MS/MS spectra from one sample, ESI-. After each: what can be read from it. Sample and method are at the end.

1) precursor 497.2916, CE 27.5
59.014 13 C2H3O2-
69.924 19
95.050 9 C6H7O-
97.066 22 C6H9O-
123.081 10 C8H11O-
125.097 29 C8H13O-
173.119 7 C9H17O3-
187.098 17 C9H15O4-
227.144 10 C16H19O-
243.176 38 C17H23O-
295.205 12
309.214 7
311.237 23
337.218 14 C23H29O2- (C7H12O4 lost)
393.278 7
407.299 9
409.314 12
435.291 12 C29H39O3- (CH2O3 lost)
451.285 21 C29H39O4- (CH2O2 lost)
453.302 78 C29H41O4- (CO2 lost)
454.304 7
497.291 999 C30H41O6- (precursor)
Interpretation: The ion is C30H41O6-.

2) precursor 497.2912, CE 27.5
59.014 9 C2H3O2-
61.988 7
69.927 16
95.050 8 C6H7O-
97.066 18 C6H9O-
121.066 9 C8H9O-
125.097 25 C8H13O-
187.097 9
221.781 7
227.143 7
243.176 38 C17H23O-
259.169 7
311.237 24
337.216 18
393.280 9 C27H37O2- (C3H4O4 lost)
404.027 7
409.310 19
435.289 18
451.285 24 C29H39O4- (CH2O2 lost)
453.300 97 C29H41O4- (CO2 lost)
454.303 12
497.291 999 C30H41O6- (precursor)
Interpretation: The ion is C30H41O6-.

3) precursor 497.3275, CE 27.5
69.095 15
69.098 68
212.252 10
317.215 11
370.315 10
405.316 216 C29H41O- (C2H4O4 lost)
406.322 17
421.273 20
435.292 12
437.302 18
451.322 712 C30H43O3- (CH2O2 lost)
452.326 82
453.339 21
455.350 11
497.329 999 C31H45O5- (precursor)
Interpretation: The ion is C31H45O5-. Likely class: Prenol lipids.

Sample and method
Source given for the study: Callistemon rigidus
MS platform: Q Exactive
Study: Reference metabolome of Callistemon rigidus, several tissues, redundant spectra removed
